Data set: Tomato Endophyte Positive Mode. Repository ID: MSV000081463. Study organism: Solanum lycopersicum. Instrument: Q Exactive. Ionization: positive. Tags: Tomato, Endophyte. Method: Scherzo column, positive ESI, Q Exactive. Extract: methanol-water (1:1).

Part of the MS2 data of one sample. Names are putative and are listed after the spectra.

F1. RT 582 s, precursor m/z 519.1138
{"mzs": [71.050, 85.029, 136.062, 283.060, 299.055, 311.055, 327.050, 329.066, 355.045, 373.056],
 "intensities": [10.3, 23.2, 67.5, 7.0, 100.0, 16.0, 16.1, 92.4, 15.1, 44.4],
 "annotation": ["C4H7O+", "C4H5O2+", "", "C16H11O5+", "C16H11O6+", "C17H11O6+", "C17H11O7+ (loss of C7H12O6)", "C17H13O7+ (loss of C7H10O6)", "C18H11O8+ (loss of C6H12O5)", "C18H13O9+ (loss of C6H10O4)"]}
F2. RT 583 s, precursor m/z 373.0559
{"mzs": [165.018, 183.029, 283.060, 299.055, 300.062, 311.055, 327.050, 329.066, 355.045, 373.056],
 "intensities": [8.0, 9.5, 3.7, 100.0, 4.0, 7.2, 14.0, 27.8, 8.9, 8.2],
 "annotation": ["C8H5O4+", "C8H7O5+ (loss of C10H6O4)", "", "C16H11O6+ (loss of C2H2O3)", "", "C17H11O6+ (loss of CH2O3)", "C17H11O7+ (loss of CH2O2)", "C17H13O7+ (loss of CO2)", "C18H11O8+ (loss of H2O)", "precursor"]}
F3. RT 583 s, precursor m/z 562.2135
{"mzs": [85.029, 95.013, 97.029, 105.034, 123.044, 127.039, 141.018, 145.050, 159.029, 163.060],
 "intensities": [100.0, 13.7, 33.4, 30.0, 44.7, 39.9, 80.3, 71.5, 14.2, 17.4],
 "annotation": ["C4H5O2+", "C5H3O2+", "C5H5O2+", "C7H5O+", "C7H7O2+", "C6H7O3+", "C6H5O4+", "C6H9O4+", "C6H7O5+", "C6H11O5+"]}
F4. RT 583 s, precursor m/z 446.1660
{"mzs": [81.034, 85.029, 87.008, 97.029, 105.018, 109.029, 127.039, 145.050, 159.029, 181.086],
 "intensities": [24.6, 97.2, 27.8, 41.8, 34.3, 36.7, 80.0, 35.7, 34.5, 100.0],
 "annotation": ["C5H5O+", "C4H5O2+", "C3H3O3+", "C5H5O2+", "C3H5O4+", "C6H5O2+", "C6H7O3+", "C6H9O4+", "C6H7O5+", ""]}
F5. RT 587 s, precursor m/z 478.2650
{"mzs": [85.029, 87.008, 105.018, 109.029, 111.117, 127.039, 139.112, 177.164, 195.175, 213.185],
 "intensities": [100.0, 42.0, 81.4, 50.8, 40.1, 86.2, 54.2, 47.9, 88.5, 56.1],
 "annotation": ["C4H5O2+", "C3H3O3+", "C3H5O4+", "C6H5O2+", "C8H15+", "C6H7O3+", "C9H15O+", "C13H21+", "C13H23O+", "C13H25O2+"]}
F6. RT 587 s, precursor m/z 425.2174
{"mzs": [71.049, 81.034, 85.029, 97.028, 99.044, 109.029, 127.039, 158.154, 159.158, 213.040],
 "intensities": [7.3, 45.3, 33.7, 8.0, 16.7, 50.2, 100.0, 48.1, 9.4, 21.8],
 "annotation": ["C4H7O+", "C5H5O+", "C4H5O2+", "C5H5O2+", "C5H7O2+", "C6H5O2+", "C6H7O3+", "", "", "C9H9O6+"]}
F7. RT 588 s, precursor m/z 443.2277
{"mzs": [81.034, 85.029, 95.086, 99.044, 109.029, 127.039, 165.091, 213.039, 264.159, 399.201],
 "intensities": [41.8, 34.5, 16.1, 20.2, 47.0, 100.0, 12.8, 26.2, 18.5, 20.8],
 "annotation": ["C5H5O+", "C4H5O2+", "C7H11+", "C5H7O2+", "C6H5O2+", "C6H7O3+", "C10H13O2+", "C9H9O6+", "", "C20H31O8+ (loss of C2H4O)"]}
F8. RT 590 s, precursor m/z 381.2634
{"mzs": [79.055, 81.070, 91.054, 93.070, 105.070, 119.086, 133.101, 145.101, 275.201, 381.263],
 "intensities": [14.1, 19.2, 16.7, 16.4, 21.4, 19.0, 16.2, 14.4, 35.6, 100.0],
 "annotation": ["C6H7+", "C6H9+", "C7H7+", "C7H9+", "C8H9+", "C9H11+", "C10H13+", "C11H13+", "C18H27O2+ (loss of C4H10O3)", "precursor"]}
F9. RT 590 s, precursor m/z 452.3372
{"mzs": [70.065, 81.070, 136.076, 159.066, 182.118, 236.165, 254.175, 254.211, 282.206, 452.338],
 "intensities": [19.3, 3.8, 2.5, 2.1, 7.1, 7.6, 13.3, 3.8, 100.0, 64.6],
 "annotation": ["C4H8N+", "", "", "", "C10H16NO2+", "C14H22NO2+", "C14H24NO3+ (loss of C12H22O2)", "", "C16H28NO3+ (loss of C10H18O2)", "precursor"]}
F10. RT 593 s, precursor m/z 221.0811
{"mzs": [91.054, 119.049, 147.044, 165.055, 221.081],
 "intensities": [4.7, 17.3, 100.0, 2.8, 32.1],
 "annotation": ["C7H7+ (loss of C5H6O4)", "C8H7O+ (loss of C4H6O3)", "C9H7O2+ (loss of C3H6O2)", "", "precursor"]}
F11. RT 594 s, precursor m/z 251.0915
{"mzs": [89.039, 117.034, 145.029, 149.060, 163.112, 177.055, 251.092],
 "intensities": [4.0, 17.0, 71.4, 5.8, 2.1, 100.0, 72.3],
 "annotation": ["", "C8H5O+ (loss of C5H10O4)", "C9H5O2+ (loss of C4H10O3)", "C9H9O2+ (loss of C4H6O3)", "", "C10H9O3+ (loss of C3H6O2)", "precursor"]}
F12. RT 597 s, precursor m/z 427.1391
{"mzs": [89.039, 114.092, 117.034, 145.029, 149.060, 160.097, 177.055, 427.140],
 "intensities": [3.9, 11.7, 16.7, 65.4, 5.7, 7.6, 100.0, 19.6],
 "annotation": ["", "", "C8H5O+", "C9H5O2+", "C9H9O2+", "", "C10H9O3+", "precursor"]}

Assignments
F1 (519.1138): Likely formula C24H22O13 ([M+H]+, ion C24H23O13+). Class: Flavonoids.
F2 (373.0559): Ion formula C18H13O9+; adduct and structure open. May be an in-source fragment of F1.
F3 (562.2135): Likely formula C24H32O14 ([M+NH4]+, ion C24H36NO14+).
F4 (446.1660): Level 3: related to the [M+NH4]+ ion of a known compound, Cc1cc(OC2OC(COC(=O)CC(=O)O)C(O)C(O)C2O)c(C(C)C)cc1O, with +O -H2 (+13.9793 Da). (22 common, 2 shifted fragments) So [M+NH4]+ of C19H24O11. The scaffold is a hypothesis.
F5 (478.2650): Likely formula C22H36O10 ([M+NH4]+, ion C22H40NO10+).
F6 (425.2174): Ion formula C22H33O8+; adduct and structure open.
F7 (443.2277): Ion formula C22H35O9+; adduct and structure open.
F8 (381.2634): Likely formula C22H36O5 ([M+H]+, ion C22H37O5+).
F9 (452.3372): Ion formula probably C26H46NO5+.
F10 (221.0811): Ion formula C12H13O4+; adduct and structure open.
F11 (251.0915): Ion formula C13H15O5+; adduct and structure open. Class: Cinnamic acids and derivatives.
Chance of each structure: COc1cc(C=CC(=O)OCC2CO2)ccc1O as [M+H]+ 0.17 | 1-feruloyl-glycerol, COc1cc(C=CC(=O)OCC(O)CO)ccc1O as [M+H-H2O]+ 0.16 | none of these 0.67
F12 (427.1391): Ion formula C23H23O8+; adduct and structure open. Class: Cinnamic acids and derivatives.
Chance of each structure for C23H24O9 [M+H-H2O]+: Diferuloyl glycerol, COc1cc(C=CC(=O)OCC(O)COC(=O)C=Cc2ccc(O)c(OC)c2)ccc1O 0.14 | 1,2-diferuloyl-glycerol, COc1cc(C=CC(=O)OCC(CO)OC(=O)C=Cc2ccc(O)c(OC)c2)ccc1O 0.08 | none of these 0.78
